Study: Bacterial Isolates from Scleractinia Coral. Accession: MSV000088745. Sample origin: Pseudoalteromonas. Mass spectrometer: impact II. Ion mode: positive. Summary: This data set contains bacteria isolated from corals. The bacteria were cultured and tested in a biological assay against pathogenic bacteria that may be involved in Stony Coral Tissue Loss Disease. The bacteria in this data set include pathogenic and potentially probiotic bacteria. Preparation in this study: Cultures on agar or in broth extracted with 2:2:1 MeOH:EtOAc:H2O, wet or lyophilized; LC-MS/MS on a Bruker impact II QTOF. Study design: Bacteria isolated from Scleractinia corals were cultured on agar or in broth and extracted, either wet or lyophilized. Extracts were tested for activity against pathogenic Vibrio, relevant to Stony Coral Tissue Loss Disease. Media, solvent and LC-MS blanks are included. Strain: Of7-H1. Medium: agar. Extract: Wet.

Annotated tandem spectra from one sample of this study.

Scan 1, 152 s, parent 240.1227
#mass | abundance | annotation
80.0493 | 8 | C5H6N+
82.0647 | 5 | C5H8N+
91.0545 | 3 | C7H7+
93.0695 | 3 | C7H9+
95.0850 | 2 | C7H11+
106.0652 | 24 | C7H8N+
108.0446 | 3 | C6H6NO+
110.0601 | 5 | C6H8NO+
120.0442 | 11 | C7H6NO+
123.0800 | 4 | C8H11O+
131.0849 | 4 | C10H11+
134.0601 | 14 | C8H8NO+
148.1120 | 5 | C10H14N+
150.0548 | 2 | C8H8NO2+
152.0703 | 42 | C8H10NO2+
176.1075 | 5 | C11H14NO+
194.1174 | 21 | C11H16NO2+
198.0765 | 3 | C9H12NO4+
240.1227 | 100 | C12H18NO4+ (precursor)
Which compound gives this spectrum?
Ion C12H18NO4+, likely [M+H]+ of C12H17NO4; structure open. Confidence 0.95.
Candidates for C12H17NO4 [M+H]+, with the chance of each: CC1=C(C(=O)O)C(C(C)C)C(C(=O)O)=C(C)N1: 16%; CCCC1C(C(=O)O)=C(C)NC(C)=C1C(=O)O: 10%; something else: 74%

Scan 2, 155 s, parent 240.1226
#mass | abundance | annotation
70.0648 | 2 | 
80.0496 | 8 | C5H6N+
82.0652 | 6 | C5H8N+
93.0699 | 3 | C7H9+
106.0652 | 26 | C7H8N+
107.0688 | 3 | 
108.0447 | 3 | C6H6NO+
110.0600 | 4 | C6H8NO+
120.0443 | 13 | C7H6NO+
124.0757 | 4 | C7H10NO+
131.0853 | 3 | C10H11+
134.0602 | 15 | C8H8NO+
148.1121 | 8 | C10H14N+
152.0705 | 45 | C8H10NO2+
194.1177 | 23 | C11H16NO2+
198.0746 | 4 | 
240.1231 | 100 | C12H18NO4+ (precursor)
What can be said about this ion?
Ion C12H18NO4+, likely [M+H]+ of C12H17NO4; structure open. Confidence 0.95.
Candidates for C12H17NO4 [M+H]+, with the chance of each: CC1=C(C(=O)O)C(C(C)C)C(C(=O)O)=C(C)N1: 16%; CCCC1C(C(=O)O)=C(C)NC(C)=C1C(=O)O: 10%; something else: 74%

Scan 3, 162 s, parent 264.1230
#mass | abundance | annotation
70.0648 | 15 | C4H8N+
82.0648 | 41 | C5H8N+
91.0538 | 4 | C7H7+
120.0806 | 34 | C8H10N+
128.0703 | 100 | C6H10NO2+
134.0603 | 5 | C8H8NO+
172.1121 | 6 | C12H14N+
220.1333 | 19 | C13H18NO2+
264.1232 | 36 | C14H18NO4+ (precursor)
Best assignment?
The ion is C14H18NO4+. Likely class: Carboxylic acids and derivatives. Confidence 0.99.

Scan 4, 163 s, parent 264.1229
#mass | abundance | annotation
70.0645 | 13 | C4H8N+
82.0647 | 42 | C5H8N+
91.0542 | 4 | C7H7+
120.0807 | 44 | C8H10N+
128.0705 | 100 | C6H10NO2+
134.0601 | 6 | C8H8NO+
172.1127 | 5 | C12H14N+
220.1335 | 24 | C13H18NO2+
264.1237 | 35 | C14H18NO4+ (precursor)
Identity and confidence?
The ion is C14H18NO4+. Likely class: Carboxylic acids and derivatives. Confidence 0.99.

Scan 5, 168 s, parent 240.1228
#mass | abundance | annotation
70.0648 | 1 | 
80.0495 | 6 | C5H6N+
82.0648 | 3 | C5H8N+
93.0700 | 2 | C7H9+
106.0650 | 19 | C7H8N+
108.0805 | 2 | C7H10N+
120.0442 | 11 | C7H6NO+
131.0858 | 4 | C10H11+
134.0597 | 12 | C8H8NO+
152.0704 | 38 | C8H10NO2+
176.1074 | 5 | C11H14NO+
194.1178 | 19 | C11H16NO2+
198.0755 | 3 | C9H12NO4+
240.1230 | 100 | C12H18NO4+ (precursor)
What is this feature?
Ion C12H18NO4+, likely [M+H]+ of C12H17NO4; structure open. Confidence 0.96.
Candidates for C12H17NO4 [M+H]+, with the chance of each: CC1=C(C(=O)O)C(C(C)C)C(C(=O)O)=C(C)N1: 16%; CCCC1C(C(=O)O)=C(C)NC(C)=C1C(=O)O: 10%; something else: 74%

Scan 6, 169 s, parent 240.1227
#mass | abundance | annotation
70.0651 | 2 | C4H8N+
80.0496 | 8 | C5H6N+
82.0650 | 4 | C5H8N+
93.0696 | 3 | C7H9+
106.0649 | 22 | C7H8N+
107.0698 | 3 | 
110.0601 | 4 | C6H8NO+
120.0443 | 12 | C7H6NO+
124.0765 | 4 | C7H10NO+
134.0597 | 15 | C8H8NO+
138.0545 | 8 | C7H8NO2+
148.1120 | 6 | C10H14N+
152.0705 | 41 | C8H10NO2+
194.1170 | 21 | C11H16NO2+
198.0746 | 4 | 
240.1227 | 100 | C12H18NO4+ (precursor)
What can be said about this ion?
Ion C12H18NO4+, likely [M+H]+ of C12H17NO4; structure open. Confidence 0.96.
Candidates for C12H17NO4 [M+H]+, with the chance of each: CC1=C(C(=O)O)C(C(C)C)C(C(=O)O)=C(C)N1: 16%; CCCC1C(C(=O)O)=C(C)NC(C)=C1C(=O)O: 10%; something else: 74%

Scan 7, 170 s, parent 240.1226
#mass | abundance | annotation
70.0644 | 2 | 
80.0492 | 8 | C5H6N+
82.0653 | 5 | C5H8N+
93.0695 | 2 | C7H9+
95.0856 | 3 | C7H11+
106.0650 | 25 | C7H8N+
107.0692 | 3 | 
108.0802 | 2 | C7H10N+
110.0595 | 5 | C6H8NO+
120.0443 | 11 | C7H6NO+
131.0854 | 4 | C10H11+
134.0598 | 14 | C8H8NO+
138.0551 | 7 | C7H8NO2+
148.1121 | 6 | C10H14N+
152.0704 | 43 | C8H10NO2+
194.1177 | 19 | C11H16NO2+
198.0759 | 4 | C9H12NO4+
240.1231 | 100 | C12H18NO4+ (precursor)
Best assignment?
Ion C12H18NO4+, likely [M+H]+ of C12H17NO4; structure open. Confidence 0.96.
Candidates for C12H17NO4 [M+H]+, with the chance of each: CC1=C(C(=O)O)C(C(C)C)C(C(=O)O)=C(C)N1: 16%; CCCC1C(C(=O)O)=C(C)NC(C)=C1C(=O)O: 10%; something else: 74%

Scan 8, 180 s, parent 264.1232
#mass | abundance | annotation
82.0650 | 35 | C5H8N+
91.0538 | 3 | 
103.0548 | 4 | 
120.0807 | 33 | C8H10N+
128.0705 | 100 | C6H10NO2+
172.1132 | 6 | 
264.1226 | 35 | C14H18NO4+ (precursor)
Annotation?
Ion C14H18NO4+, likely [M+H]+ of C14H17NO4; structure open. Likely class: Carboxylic acids and derivatives. Confidence 0.98.
Candidates for C14H17NO4 [M+H]+, with the chance of each: O=C(O)C(CN1CCCC1C(=O)O)c1ccccc1 (in silico): 9%; O=C(O)C1CCCN1C(Cc1ccccc1)C(=O)O: 4%; something else: 87%

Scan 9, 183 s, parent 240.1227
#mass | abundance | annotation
70.0648 | 1 | 
80.0491 | 8 | C5H6N+
82.0649 | 5 | C5H8N+
93.0697 | 2 | C7H9+
95.0854 | 3 | C7H11+
106.0650 | 24 | C7H8N+
107.0694 | 3 | 
108.0807 | 3 | C7H10N+
110.0600 | 4 | C6H8NO+
120.0441 | 12 | C7H6NO+
121.1011 | 2 | C9H13+
124.0755 | 4 | C7H10NO+
134.0600 | 14 | C8H8NO+
138.0547 | 8 | C7H8NO2+
148.1125 | 6 | C10H14N+
150.0557 | 2 | 
152.0703 | 43 | C8H10NO2+
194.1172 | 22 | C11H16NO2+
198.0754 | 4 | C9H12NO4+
240.1227 | 100 | C12H18NO4+ (precursor)
Annotation?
Ion C12H18NO4+, likely [M+H]+ of C12H17NO4; structure open. Confidence 0.95.
Candidates for C12H17NO4 [M+H]+, with the chance of each: CC1=C(C(=O)O)C(C(C)C)C(C(=O)O)=C(C)N1: 16%; CCCC1C(C(=O)O)=C(C)NC(C)=C1C(=O)O: 10%; something else: 74%

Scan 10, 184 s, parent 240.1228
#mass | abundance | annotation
80.0492 | 7 | C5H6N+
82.0650 | 4 | C5H8N+
93.0698 | 3 | C7H9+
95.0858 | 2 | C7H11+
106.0650 | 23 | C7H8N+
107.0692 | 3 | 
108.0805 | 2 | C7H10N+
110.0599 | 4 | C6H8NO+
120.0441 | 12 | C7H6NO+
123.0806 | 4 | C8H11O+
134.0597 | 15 | C8H8NO+
138.0548 | 7 | C7H8NO2+
148.1117 | 6 | C10H14N+
150.0548 | 2 | C8H8NO2+
152.0704 | 41 | C8H10NO2+
176.1072 | 5 | C11H14NO+
194.1177 | 23 | C11H16NO2+
198.0756 | 5 | C9H12NO4+
240.1228 | 100 | C12H18NO4+ (precursor)
Which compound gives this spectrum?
Ion C12H18NO4+, likely [M+H]+ of C12H17NO4; structure open. Confidence 0.96.
Candidates for C12H17NO4 [M+H]+, with the chance of each: CC1=C(C(=O)O)C(C(C)C)C(C(=O)O)=C(C)N1: 16%; CCCC1C(C(=O)O)=C(C)NC(C)=C1C(=O)O: 10%; something else: 74%

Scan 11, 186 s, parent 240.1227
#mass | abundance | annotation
67.0538 | 1 | 
70.0649 | 1 | 
80.0495 | 7 | C5H6N+
82.0650 | 4 | C5H8N+
93.0694 | 3 | C7H9+
95.0855 | 3 | C7H11+
106.0650 | 23 | C7H8N+
107.0695 | 3 | 
108.0445 | 3 | C6H6NO+
110.0606 | 4 | C6H8NO+
120.0443 | 12 | C7H6NO+
123.0806 | 5 | C8H11O+
131.0855 | 4 | C10H11+
134.0603 | 14 | C8H8NO+
138.0553 | 7 | C7H8NO2+
148.1118 | 6 | C10H14N+
150.0550 | 2 | C8H8NO2+
152.0705 | 43 | C8H10NO2+
176.1075 | 4 | C11H14NO+
194.1178 | 21 | C11H16NO2+
198.0760 | 4 | C9H12NO4+
240.1231 | 100 | C12H18NO4+ (precursor)
Best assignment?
Ion C12H18NO4+, likely [M+H]+ of C12H17NO4; structure open. Confidence 0.95.
Candidates for C12H17NO4 [M+H]+, with the chance of each: CC1=C(C(=O)O)C(C(C)C)C(C(=O)O)=C(C)N1: 16%; CCCC1C(C(=O)O)=C(C)NC(C)=C1C(=O)O: 10%; something else: 74%

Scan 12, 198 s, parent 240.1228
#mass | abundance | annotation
80.0492 | 7 | C5H6N+
82.0651 | 4 | C5H8N+
93.0695 | 2 | C7H9+
95.0855 | 3 | C7H11+
106.0651 | 24 | C7H8N+
107.0692 | 2 | 
108.0803 | 2 | C7H10N+
110.0598 | 4 | C6H8NO+
120.0442 | 13 | C7H6NO+
121.1013 | 2 | C9H13+
131.0856 | 4 | C10H11+
134.0601 | 15 | C8H8NO+
138.0550 | 8 | C7H8NO2+
148.1120 | 5 | C10H14N+
150.0549 | 2 | C8H8NO2+
152.0705 | 42 | C8H10NO2+
176.1071 | 4 | C11H14NO+
194.1176 | 20 | C11H16NO2+
198.0759 | 4 | C9H12NO4+
240.1230 | 100 | C12H18NO4+ (precursor)
What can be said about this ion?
Ion C12H18NO4+, likely [M+H]+ of C12H17NO4; structure open. Confidence 0.96.
Candidates for C12H17NO4 [M+H]+, with the chance of each: CC1=C(C(=O)O)C(C(C)C)C(C(=O)O)=C(C)N1: 16%; CCCC1C(C(=O)O)=C(C)NC(C)=C1C(=O)O: 10%; something else: 74%

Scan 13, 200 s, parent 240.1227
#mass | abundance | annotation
70.0647 | 1 | 
80.0493 | 7 | C5H6N+
82.0649 | 4 | C5H8N+
93.0693 | 2 | C7H9+
95.0853 | 2 | C7H11+
106.0648 | 23 | C7H8N+
107.0694 | 3 | 
108.0810 | 2 | C7H10N+
110.0596 | 4 | C6H8NO+
120.0440 | 11 | C7H6NO+
121.1007 | 1 | 
123.0807 | 3 | C8H11O+
131.0853 | 3 | C10H11+
134.0596 | 14 | C8H8NO+
138.0545 | 7 | C7H8NO2+
148.1118 | 5 | C10H14N+
150.0548 | 2 | 
152.0703 | 39 | C8H10NO2+
176.1071 | 4 | C11H14NO+
194.1173 | 19 | C11H16NO2+
198.0757 | 3 | C9H12NO4+
240.1227 | 100 | C12H18NO4+ (precursor)
Identity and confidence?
Ion C12H18NO4+, likely [M+H]+ of C12H17NO4; structure open. Confidence 0.96.
Candidates for C12H17NO4 [M+H]+, with the chance of each: CC1=C(C(=O)O)C(C(C)C)C(C(=O)O)=C(C)N1: 16%; CCCC1C(C(=O)O)=C(C)NC(C)=C1C(=O)O: 10%; something else: 74%

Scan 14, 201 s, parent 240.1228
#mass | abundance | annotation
70.0649 | 1 | 
80.0493 | 8 | C5H6N+
82.0649 | 4 | C5H8N+
93.0698 | 2 | C7H9+
95.0851 | 2 | C7H11+
106.0650 | 24 | C7H8N+
107.0694 | 3 | 
108.0805 | 2 | C7H10N+
110.0601 | 4 | C6H8NO+
120.0441 | 12 | C7H6NO+
121.1011 | 2 | C9H13+
123.0802 | 3 | C8H11O+
131.0853 | 4 | C10H11+
134.0599 | 15 | C8H8NO+
138.0546 | 8 | C7H8NO2+
148.1120 | 6 | C10H14N+
150.0547 | 2 | 
152.0704 | 42 | C8H10NO2+
176.1067 | 4 | C11H14NO+
194.1175 | 20 | C11H16NO2+
198.0759 | 4 | C9H12NO4+
240.1225 | 100 | C12H18NO4+ (precursor)
Identity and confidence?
Ion C12H18NO4+, likely [M+H]+ of C12H17NO4; structure open. Confidence 0.96.
Candidates for C12H17NO4 [M+H]+, with the chance of each: CC1=C(C(=O)O)C(C(C)C)C(C(=O)O)=C(C)N1: 16%; CCCC1C(C(=O)O)=C(C)NC(C)=C1C(=O)O: 10%; something else: 74%

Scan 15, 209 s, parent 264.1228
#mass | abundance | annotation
82.0652 | 42 | C5H8N+
91.0541 | 4 | C7H7+
128.0704 | 100 | C6H10NO2+
172.1123 | 7 | C12H14N+
264.1226 | 35 | C14H18NO4+ (precursor)
Identity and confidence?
Ion C14H18NO4+, likely [M+H]+ of C14H17NO4; structure open. Confidence 0.94.
Candidates for C14H17NO4 [M+H]+, with the chance of each: O=C(O)C1CCCC(C(C(=O)O)c2ccccc2)N1 (in silico): 15%; something else: 85%

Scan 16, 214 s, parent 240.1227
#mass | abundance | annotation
80.0494 | 7 | C5H6N+
82.0651 | 3 | C5H8N+
91.0545 | 2 | C7H7+
93.0696 | 2 | C7H9+
95.0857 | 2 | C7H11+
106.0651 | 21 | C7H8N+
108.0809 | 2 | C7H10N+
110.0602 | 4 | C6H8NO+
120.0443 | 11 | C7H6NO+
123.0805 | 4 | C8H11O+
124.0757 | 3 | C7H10NO+
131.0852 | 4 | C10H11+
134.0599 | 13 | C8H8NO+
138.0550 | 7 | C7H8NO2+
148.1126 | 5 | C10H14N+
152.0705 | 40 | C8H10NO2+
166.1225 | 3 | C10H16NO+
176.1071 | 4 | C11H14NO+
184.0600 | 4 | C8H10NO4+
194.1173 | 20 | C11H16NO2+
198.0758 | 4 | C9H12NO4+
240.1227 | 100 | C12H18NO4+ (precursor)
Which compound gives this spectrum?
Ion C12H18NO4+, likely [M+H]+ of C12H17NO4; structure open. Confidence 0.95.
Candidates for C12H17NO4 [M+H]+, with the chance of each: CC1=C(C(=O)O)C(C(C)C)C(C(=O)O)=C(C)N1: 16%; CCCC1C(C(=O)O)=C(C)NC(C)=C1C(=O)O: 10%; something else: 74%

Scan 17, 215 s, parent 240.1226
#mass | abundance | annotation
80.0493 | 7 | C5H6N+
82.0650 | 3 | C5H8N+
91.0541 | 2 | C7H7+
95.0853 | 2 | C7H11+
106.0651 | 21 | C7H8N+
107.0694 | 3 | 
108.0805 | 2 | C7H10N+
110.0601 | 3 | C6H8NO+
120.0442 | 11 | C7H6NO+
123.0802 | 3 | C8H11O+
124.0759 | 3 | C7H10NO+
131.0855 | 3 | C10H11+
134.0600 | 13 | C8H8NO+
138.0549 | 6 | C7H8NO2+
148.1120 | 4 | C10H14N+
152.0704 | 38 | C8H10NO2+
166.1222 | 3 | C10H16NO+
176.1072 | 4 | C11H14NO+
184.0603 | 4 | C8H10NO4+
194.1174 | 19 | C11H16NO2+
198.0757 | 4 | C9H12NO4+
240.1227 | 100 | C12H18NO4+ (precursor)
What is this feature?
Ion C12H18NO4+, likely [M+H]+ of C12H17NO4; structure open. Confidence 0.95.
Candidates for C12H17NO4 [M+H]+, with the chance of each: CC1=C(C(=O)O)C(C(C)C)C(C(=O)O)=C(C)N1: 15%; CCCC1C(C(=O)O)=C(C)NC(C)=C1C(=O)O: 10%; something else: 75%

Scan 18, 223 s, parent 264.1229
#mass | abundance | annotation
82.0650 | 43 | C5H8N+
91.0543 | 4 | 
116.0705 | 6 | C5H10NO2+
120.0806 | 13 | C8H10N+
128.0704 | 100 | C6H10NO2+
172.1122 | 7 | C12H14N+
264.1226 | 35 | C14H18NO4+ (precursor)
Annotation?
The ion is C14H18NO4+. Likely class: Carboxylic acids and derivatives. Confidence 0.99.

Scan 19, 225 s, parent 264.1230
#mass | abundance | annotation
82.0648 | 40 | C5H8N+
91.0540 | 3 | 
120.0807 | 12 | C8H10N+
128.0702 | 100 | C6H10NO2+
172.1115 | 7 | C12H14N+
218.1168 | 5 | C13H16NO2+
264.1225 | 40 | C14H18NO4+ (precursor)
Identity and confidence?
Ion C14H18NO4+, likely [M+H]+ of C14H17NO4; structure open. Confidence 0.97.
Candidates for C14H17NO4 [M+H]+, with the chance of each: O=C(O)C(CN1CCCC1C(=O)O)c1ccccc1 (in silico): 9%; O=C(O)C1CCCN1C(Cc1ccccc1)C(=O)O: 4%; something else: 87%

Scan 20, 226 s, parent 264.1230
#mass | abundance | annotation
82.0649 | 42 | C5H8N+
91.0541 | 3 | 
120.0806 | 11 | C8H10N+
128.0705 | 100 | C6H10NO2+
172.1122 | 7 | C12H14N+
264.1228 | 41 | C14H18NO4+ (precursor)
Annotation?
Ion C14H18NO4+, likely [M+H]+ of C14H17NO4; structure open. Confidence 0.94.
Candidates for C14H17NO4 [M+H]+, with the chance of each: O=C(O)C1CCCC(C(C(=O)O)c2ccccc2)N1 (in silico): 15%; something else: 85%

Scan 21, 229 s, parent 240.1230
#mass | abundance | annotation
80.0492 | 6 | C5H6N+
82.0649 | 4 | C5H8N+
91.0541 | 3 | C7H7+
93.0696 | 3 | C7H9+
95.0855 | 2 | C7H11+
106.0649 | 19 | C7H8N+
107.0852 | 2 | C8H11+
108.0808 | 2 | C7H10N+
110.0597 | 4 | C6H8NO+
120.0442 | 10 | C7H6NO+
123.0801 | 4 | C8H11O+
124.0755 | 3 | C7H10NO+
131.0854 | 3 | C10H11+
134.0595 | 11 | C8H8NO+
138.0547 | 6 | C7H8NO2+
148.1120 | 6 | C10H14N+
152.0704 | 34 | C8H10NO2+
166.1234 | 3 | C10H16NO+
176.1072 | 4 | C11H14NO+
194.1173 | 20 | C11H16NO2+
198.0757 | 3 | C9H12NO4+
240.1226 | 100 | C12H18NO4+ (precursor)
Best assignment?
Ion C12H18NO4+, likely [M+H]+ of C12H17NO4; structure open. Confidence 0.95.
Candidates for C12H17NO4 [M+H]+, with the chance of each: CC1=C(C(=O)O)C(C(C)C)C(C(=O)O)=C(C)N1: 15%; CCCC1C(C(=O)O)=C(C)NC(C)=C1C(=O)O: 10%; something else: 75%

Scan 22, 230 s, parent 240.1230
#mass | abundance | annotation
80.0494 | 7 | C5H6N+
82.0652 | 7 | C5H8N+
91.0539 | 3 | C7H7+
93.0694 | 3 | C7H9+
95.0855 | 2 | C7H11+
106.0650 | 18 | C7H8N+
107.0852 | 3 | C8H11+
110.0600 | 4 | C6H8NO+
120.0441 | 10 | C7H6NO+
123.0804 | 3 | C8H11O+
124.0763 | 3 | C7H10NO+
131.0853 | 4 | C10H11+
134.0598 | 10 | C8H8NO+
138.0549 | 8 | C7H8NO2+
148.1119 | 8 | C10H14N+
152.0704 | 32 | C8H10NO2+
176.1070 | 4 | C11H14NO+
184.0604 | 4 | C8H10NO4+
194.1175 | 20 | C11H16NO2+
198.0757 | 3 | C9H12NO4+
222.1130 | 2 | C12H16NO3+
240.1228 | 100 | C12H18NO4+ (precursor)
Which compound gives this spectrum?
Ion C12H18NO4+, likely [M+H]+ of C12H17NO4; structure open. Confidence 0.94.
Candidates for C12H17NO4 [M+H]+, with the chance of each: CC1=C(C(=O)O)C(C(C)C)C(C(=O)O)=C(C)N1: 15%; CCCC1C(C(=O)O)=C(C)NC(C)=C1C(=O)O: 10%; something else: 75%

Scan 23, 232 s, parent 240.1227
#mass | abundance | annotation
70.0648 | 2 | C4H8N+
80.0491 | 8 | C5H6N+
82.0649 | 8 | C5H8N+
91.0538 | 3 | C7H7+
93.0698 | 3 | C7H9+
95.0857 | 3 | C7H11+
106.0650 | 19 | C7H8N+
107.0853 | 3 | C8H11+
110.0596 | 4 | C6H8NO+
120.0441 | 13 | C7H6NO+
123.0805 | 4 | C8H11O+
124.0760 | 3 | C7H10NO+
131.0854 | 4 | C10H11+
134.0597 | 10 | C8H8NO+
138.0545 | 8 | C7H8NO2+
148.1123 | 8 | C10H14N+
152.0703 | 30 | C8H10NO2+
166.0862 | 3 | C9H12NO2+
176.1063 | 4 | C11H14NO+
194.1171 | 21 | C11H16NO2+
198.0760 | 3 | C9H12NO4+
240.1227 | 100 | C12H18NO4+ (precursor)
Identity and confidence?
Ion C12H18NO4+, likely [M+H]+ of C12H17NO4; structure open. Confidence 0.94.
Candidates for C12H17NO4 [M+H]+, with the chance of each: CC1=C(C(=O)O)C(C(C)C)C(C(=O)O)=C(C)N1: 15%; CCCC1C(C(=O)O)=C(C)NC(C)=C1C(=O)O: 10%; something else: 75%

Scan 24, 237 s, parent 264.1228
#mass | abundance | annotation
70.0652 | 11 | C4H8N+
82.0652 | 42 | C5H8N+
91.0540 | 3 | 
116.0707 | 4 | C5H10NO2+
120.0808 | 7 | C8H10N+
128.0706 | 100 | C6H10NO2+
172.1123 | 6 | C12H14N+
218.1178 | 4 | C13H16NO2+
264.1232 | 43 | C14H18NO4+ (precursor)
What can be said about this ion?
Ion C14H18NO4+, likely [M+H]+ of C14H17NO4; structure open. Likely class: Carboxylic acids and derivatives. Confidence 0.99.
Candidates for C14H17NO4 [M+H]+, with the chance of each: O=C(O)C(CN1CCCC1C(=O)O)c1ccccc1 (in silico): 9%; O=C(O)C1CCCN1C(Cc1ccccc1)C(=O)O: 4%; something else: 87%

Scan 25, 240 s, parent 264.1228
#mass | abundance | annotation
70.0648 | 15 | C4H8N+
82.0650 | 39 | C5H8N+
91.0542 | 3 | 
116.0704 | 5 | C5H10NO2+
120.0807 | 9 | C8H10N+
128.0704 | 100 | C6H10NO2+
172.1122 | 7 | C12H14N+
218.1176 | 3 | 
264.1231 | 36 | C14H18NO4+ (precursor)
Best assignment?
Ion C14H18NO4+, likely [M+H]+ of C14H17NO4; structure open. Likely class: Carboxylic acids and derivatives. Confidence 0.99.
Candidates for C14H17NO4 [M+H]+, with the chance of each: O=C(O)C(CN1CCCC1C(=O)O)c1ccccc1 (in silico): 9%; O=C(O)C1CCCN1C(Cc1ccccc1)C(=O)O: 4%; something else: 87%
